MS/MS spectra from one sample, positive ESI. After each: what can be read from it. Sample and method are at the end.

add_spectrum(title="F1", charge="1+", prec_mz=227.1279, mass=np.array([95.0492, 105.0336, 109.1013, 123.0806, 133.1015, 149.0599, 151.1120, 163.1117, 175.1120, 191.1071]), height=np.array([24, 25, 29, 24, 18, 100, 19, 16, 17, 27]), label=["C6H7O+", "C7H5O+", "C8H13+", "C8H11O+", "C10H13+", "C9H9O2+", "C10H15O+", "C11H15O+", "", "C12H15O2+"])
Call: The ion is C12H19O4+. Possibly formed in the source. Confidence 1.00. Retention time: 3.3 min.

add_spectrum(title="F2", charge="1+", prec_mz=311.2218, mass=np.array([105.0700, 107.0856, 123.0806, 125.0963, 127.1120, 155.1068, 175.1484, 193.1592, 211.1695, 293.2111]), height=np.array([44, 75, 37, 37, 68, 50, 63, 100, 84, 39]), label=["C8H9+", "C8H11+", "C8H11O+", "C8H13O+", "C8H15O+", "C9H15O2+", "C13H19+", "C13H21O+", "C13H23O2+", "C18H29O3+"])
Call: The ion is C18H31O4+. Confidence 1.00. Retention time: 3.5 min.

add_spectrum(title="F3", charge="1+", prec_mz=180.1021, mass=np.array([85.0285, 111.9685, 120.0810, 121.0888, 121.1014, 123.0807, 134.0966, 138.0921, 162.0914, 180.1022]), height=np.array([2, 5, 14, 6, 3, 18, 2, 2, 7, 100]), label=["C4H5O2+", "", "C8H10N+", "C8H11N+•", "C9H13+", "C8H11O+", "C9H12N+", "C8H12NO+", "C10H12NO+", "precursor"])
Call: The ion is C10H14NO2+. Confidence 1.00. Retention time: 3.5 min.

add_spectrum(title="F4", charge="1+", prec_mz=346.2588, mass=np.array([107.0856, 125.0964, 127.1120, 155.1068, 175.1484, 193.1592, 211.1696, 275.2006, 293.2111, 311.2217]), height=np.array([37, 29, 53, 40, 34, 77, 100, 44, 59, 96]), label=["C8H11+", "C8H13O+", "C8H15O+", "C9H15O2+", "C13H19+", "", "C13H23O2+", "C18H27O2+", "C18H29O3+", "C18H31O4+"])
Call: Likely formula C18H32O5 ([M+NH4]+, ion C18H36NO5+). Confidence 0.92. Retention time: 3.5 min.

add_spectrum(title="F5", charge="1+", prec_mz=627.3387, mass=np.array([89.0598, 126.0917, 133.0862, 180.1022, 303.1707, 359.1607, 377.1709, 378.1744, 466.2345, 502.2550]), height=np.array([15, 15, 9, 45, 31, 9, 100, 20, 10, 16]), label=["", "C7H12NO+", "", "C10H14NO2+", "C17H23N2O3+", "C19H23N2O5+", "C19H25N2O6+", "", "C26H32N3O5+", "C26H36N3O7+"])
Call: Likely formula C33H46N4O8 ([M+H]+, ion C33H47N4O8+). Class: Tetrapyrroles and derivatives. Confidence 0.94. Retention time: 3.6 min.

add_spectrum(title="F6", charge="1+", prec_mz=193.1590, mass=np.array([93.0700, 95.0856, 105.0700, 107.0857, 119.0858, 133.1015, 135.1171, 136.1205, 175.1484, 193.1593]), height=np.array([18, 8, 6, 23, 20, 37, 100, 13, 41, 15]), label=["C7H9+", "C7H11+", "C8H9+", "C8H11+", "C9H11+", "C10H13+", "C10H15+", "", "C13H19+", "precursor"])
Call: The ion is C13H21O+. Confidence 1.00. Retention time: 3.7 min.

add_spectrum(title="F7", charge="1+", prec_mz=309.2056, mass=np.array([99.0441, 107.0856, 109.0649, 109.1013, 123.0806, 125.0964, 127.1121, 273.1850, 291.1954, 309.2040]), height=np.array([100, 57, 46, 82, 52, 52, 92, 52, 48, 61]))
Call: Unassigned. Retention time: 3.9 min.

add_spectrum(title="F8", charge="1+", prec_mz=228.1960, mass=np.array([67.0546, 81.0701, 83.0857, 95.0856, 97.1012, 109.1014, 133.1014, 175.1484, 193.1592, 212.1072]), height=np.array([32, 49, 45, 100, 31, 69, 22, 77, 29, 43]), label=["C5H7+", "C6H9+", "C6H11+", "C7H11+", "C7H13+", "C8H13+", "C10H13+", "C13H19+", "C13H21O+", ""])
Call: The ion is C13H26NO2+. Confidence 1.00. Retention time: 4.0 min.

add_spectrum(title="F9", charge="1+", prec_mz=424.3055, mass=np.array([81.0701, 95.0856, 101.0599, 109.1013, 335.2371, 353.2474, 354.2515, 371.2583, 372.2625, 389.2691]), height=np.array([28, 31, 42, 20, 30, 100, 26, 91, 29, 54]), label=["C6H9+", "C7H11+", "C5H9O2+", "C8H13+", "C24H31O+", "C24H33O2+", "", "C24H35O3+", "", "C24H37O4+"])
Call: Likely formula C24H38O5 ([M+NH4]+, ion C24H42NO5+). Confidence 0.99. Retention time: 4.0 min.
Structure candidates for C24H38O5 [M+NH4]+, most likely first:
  CC(CCC(=O)O)C1CCC2C(CC=O)C(C3(C)CCC(O)CC3=O)CCC12C 7%
  CC(CCC(=O)O)C1CCC2C3C(=O)C(O)C4CC(O)CCC4(C)C3CCC12C 6%
  3-alpha-7-beta-12-keto, CC(CCC(=O)O)C1CCC2C3C(O)CC4CC(O)CCC4(C)C3CC(=O)C12C 4%
  3alpha,9alpha-Dihydroxy-11-oxo-5beta-cholan-24-oic Acid, CC(CCC(=O)O)C1CCC2C3CCC4CC(O)CCC4(C)C3(O)C(=O)CC12C 3%
  not listed 80%

add_spectrum(title="F10", charge="1+", prec_mz=163.0754, mass=np.array([100.0244, 105.0336, 106.0369, 113.9640, 139.9826, 140.0302, 163.0755]), height=np.array([6, 100, 7, 4, 10, 5, 28]), label=["", "C7H5O+", "", "", "", "", "precursor"])
Call: The ion is C10H11O2+. Confidence 0.94. Retention time: 4.1 min.
Structure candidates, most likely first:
  3-hydroxypropyl benzoate, O=C(OCCCO)c1ccccc1 as [M+H-H2O]+ 5%
  Benzoylacetone, CC(=O)CC(=O)c1ccccc1 as [M+H]+ 5%
  Allyl benzoate, C=CCOC(=O)c1ccccc1 as [M+H]+ 4%
  not listed 86%

add_spectrum(title="F11", charge="1+", prec_mz=295.2269, mass=np.array([67.0546, 81.0700, 93.0700, 95.0855, 99.0805, 107.0856, 121.1014, 209.1176, 277.2164, 295.2269]), height=np.array([65, 94, 68, 79, 51, 61, 58, 52, 100, 70]), label=["C5H7+", "C6H9+", "C7H9+", "C7H11+", "C6H11O+", "C8H11+", "C9H13+", "C12H17O3+", "C18H29O2+", "precursor"])
Call: The ion is C18H31O3+. Confidence 1.00. Retention time: 4.2 min.

add_spectrum(title="F12", charge="1+", prec_mz=239.1279, mass=np.array([59.0496, 69.0702, 89.0597, 95.0856, 105.0336, 106.0369, 123.0807, 163.0754, 164.0788, 198.2223]), height=np.array([45, 10, 11, 12, 100, 9, 10, 88, 11, 6]), label=["C3H7O+", "C5H9+", "C4H9O2+", "C7H11+", "C7H5O+", "", "C8H11O+", "C10H11O2+", "", ""])
Call: Likely formula C13H18O4 ([M+H]+, ion C13H19O4+). Class: Benzene and substituted derivatives. Confidence 0.96. Retention time: 4.2 min.
Structure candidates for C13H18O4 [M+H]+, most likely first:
  1-(2-hydroxypropoxy)propan-2-yl benzoate, CC(O)COCC(C)OC(=O)c1ccccc1 10%
  not listed 90%

add_spectrum(title="F13", charge="1+", prec_mz=391.2843, mass=np.array([107.0856, 147.1171, 161.1325, 215.1795, 309.2577, 327.2683, 337.2527, 355.2632, 356.2667, 373.2738]), height=np.array([22, 39, 37, 35, 58, 73, 43, 100, 30, 51]), label=["C8H11+", "C11H15+", "C12H17+", "C16H23+", "C23H33+", "C23H35O+", "C24H33O+", "C24H35O2+", "", "C24H37O3+"])
Call: [M+H]+ of 12-Ketolithocholic acid (C24H38O4); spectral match. CC(CCC(=O)O)C1CCC2C3CCC4CC(O)CCC4(C)C3CC(=O)C12C. Compound class: Steroids and steroid derivatives. Retention time: 4.5 min.

add_spectrum(title="F14", charge="1+", prec_mz=295.2270, mass=np.array([57.0703, 69.0702, 81.0700, 95.0856, 107.0856, 109.1013, 121.1014, 135.1170, 149.1326, 177.1641]), height=np.array([43, 45, 59, 71, 60, 42, 97, 43, 43, 100]), label=["C4H9+", "C5H9+", "C6H9+", "C7H11+", "C8H11+", "C8H13+", "C9H13+", "C10H15+", "C11H17+", "C13H21+"])
Call: Likely formula C18H30O3 ([M+H]+, ion C18H31O3+). Confidence 0.90. Retention time: 4.6 min.

add_spectrum(title="F15", charge="1+", prec_mz=227.1643, mass=np.array([69.0703, 81.0701, 90.9767, 95.0856, 109.1013, 123.0807, 127.1120, 151.1119, 175.1485, 209.1541]), height=np.array([18, 27, 99, 50, 100, 40, 26, 44, 28, 31]), label=["C5H9+", "C6H9+", "", "C7H11+", "C8H13+", "C8H11O+", "C8H15O+", "C10H15O+", "", "C13H21O2+"])
Call: The ion is C13H23O3+. Confidence 1.00. Retention time: 4.6 min.

add_spectrum(title="F16", charge="1+", prec_mz=308.2220, mass=np.array([71.0494, 109.1014, 123.0807, 127.1120, 133.1015, 134.0967, 151.1119, 191.1436, 209.1539, 227.1643]), height=np.array([23, 100, 20, 84, 18, 76, 34, 18, 57, 49]), label=["C4H7O+", "C8H13+", "C8H11O+", "C8H15O+", "C10H13+", "C9H12N+", "C10H15O+", "C13H19O+", "C13H21O2+", "C13H23O3+"])
Call: The ion is C18H30NO3+. Confidence 0.99. Retention time: 4.6 min.

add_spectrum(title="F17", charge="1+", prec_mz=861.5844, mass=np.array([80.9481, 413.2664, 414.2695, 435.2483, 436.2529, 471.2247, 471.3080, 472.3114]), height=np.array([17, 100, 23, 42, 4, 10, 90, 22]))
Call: No confident match or formula. Retention time: 4.7 min.

add_spectrum(title="F18", charge="1+", prec_mz=265.1120, mass=np.array([81.0449, 122.0715, 123.0749, 123.0799, 128.9539, 144.0481, 149.0824, 265.1116]), height=np.array([5, 100, 9, 4, 17, 27, 5, 6]), label=["C4H5N2+", "C6H8N3+", "", "C8H11O+", "", "C6H10NOS+", "C7H9N4+", "precursor"])
Call: The ion is C12H17N4OS+. Confidence 1.00. Retention time: 5.2 min.

add_spectrum(title="F19", charge="1+", prec_mz=308.2221, mass=np.array([57.0704, 71.0858, 83.0857, 89.0599, 90.9768, 99.0804, 107.0856, 164.1072, 192.1388, 290.2115]), height=np.array([13, 41, 15, 13, 15, 19, 13, 29, 100, 46]), label=["C4H9+", "C5H11+", "C6H11+", "", "", "C6H11O+", "C8H11+", "C10H14NO+", "C12H18NO+", "C18H28NO2+"])
Call: The ion is C18H30NO3+. Confidence 0.99. Retention time: 5.2 min.

add_spectrum(title="F20", charge="1+", prec_mz=265.1124, mass=np.array([89.0599, 98.9842, 122.0715, 123.0748, 128.9537, 144.0481, 149.0824, 265.1118]), height=np.array([5, 16, 100, 10, 12, 27, 6, 7]), label=["", "", "C6H8N3+", "", "", "C6H10NOS+", "C7H9N4+", "precursor"])
Call: The ion is C12H17N4OS+. Class: Diazines. Confidence 1.00. Retention time: 5.4 min.

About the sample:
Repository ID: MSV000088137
